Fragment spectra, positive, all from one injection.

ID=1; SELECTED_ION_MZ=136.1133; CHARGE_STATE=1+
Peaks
94.0695 (17.2%),
101.9490 (16.4%),
106.0655 (32.2%) C7H8N+,
108.0790 (16.7%) C7H10N+,
119.0687 (17.5%),
120.0815 (28.7%) C8H10N+,
121.0889 (100.0%),
122.0935 (33.1%),
134.0988 (16.7%),
136.1130 (37.6%) precursor
ID: Ion formula C9H14N+; adduct and structure open. Likely class: Pyridines and derivatives. Observed at 528 s.

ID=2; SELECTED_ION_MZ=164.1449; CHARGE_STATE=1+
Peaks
105.0605 (18.6%),
120.0815 (30.0%) C8H10N+,
121.0835 (23.9%),
123.0909 (15.9%),
134.0958 (39.8%) C9H12N+,
135.1039 (100.0%),
136.1096 (65.2%),
148.1120 (17.0%) C10H14N+,
149.1194 (52.0%),
164.1454 (15.1%)
ID: Likely formula C11H17N ([M+H]+, ion C11H18N+). Observed at 607 s.

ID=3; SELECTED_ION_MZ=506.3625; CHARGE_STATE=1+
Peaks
104.1079 (100.0%) C5H14NO+,
105.1098 (17.8%),
112.0434 (11.9%),
166.0616 (11.9%) C5H13NO3P+,
168.0773 (16.7%) C5H15NO3P+,
184.0728 (86.3%) C5H15NO4P+,
240.1004 (12.2%),
445.2666 (15.0%),
446.2708 (15.2%),
506.3575 (36.2%) precursor
ID: Ion formula C26H53NO6P+; adduct and structure open. Likely class: Glycerophospholipids. Observed at 378 s.

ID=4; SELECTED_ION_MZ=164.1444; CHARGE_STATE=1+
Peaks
118.0607 (15.6%),
120.0781 (40.1%),
121.0907 (15.6%),
123.0955 (14.2%),
134.0978 (100.0%) C9H12N+,
135.1024 (69.1%),
136.1112 (18.8%) C9H14N+,
147.0965 (15.1%),
148.1154 (34.4%),
164.1436 (24.2%) precursor
ID: Likely formula C11H17N ([M+H]+, ion C11H18N+). Observed at 577 s.

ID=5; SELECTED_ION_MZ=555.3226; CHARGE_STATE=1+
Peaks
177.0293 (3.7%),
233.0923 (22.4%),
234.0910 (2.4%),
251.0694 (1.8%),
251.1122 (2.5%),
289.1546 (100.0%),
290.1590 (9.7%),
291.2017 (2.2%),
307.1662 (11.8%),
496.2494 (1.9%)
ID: Ion formula C24H54NaO8P2+; adduct and structure open. Likely class: Organic phosphoric acids and derivatives. Observed at 371 s.

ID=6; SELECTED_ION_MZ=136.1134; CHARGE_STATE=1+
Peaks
93.0662 (12.2%),
106.0658 (32.6%) C7H8N+,
107.0774 (11.1%),
108.0807 (13.9%) C7H10N+,
120.0805 (36.7%) C8H10N+,
121.0872 (100.0%),
122.0953 (12.2%) C8H12N+,
132.0791 (14.3%),
134.0973 (21.0%),
136.1118 (44.6%) precursor
ID: Ion formula C9H14N+; adduct and structure open. Likely class: Pyridines and derivatives. Observed at 560 s.

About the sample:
Study organism: Scleractinia
Acquired on: maXis
Preparation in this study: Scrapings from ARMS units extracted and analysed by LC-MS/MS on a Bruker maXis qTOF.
This injection: material: ARMS unit scrapings; method: maXis qTOF LC-MS; setting: coral reef with pH gradient, Papua New Guinea
Study: Papua New Guinea pH gradient ARMS
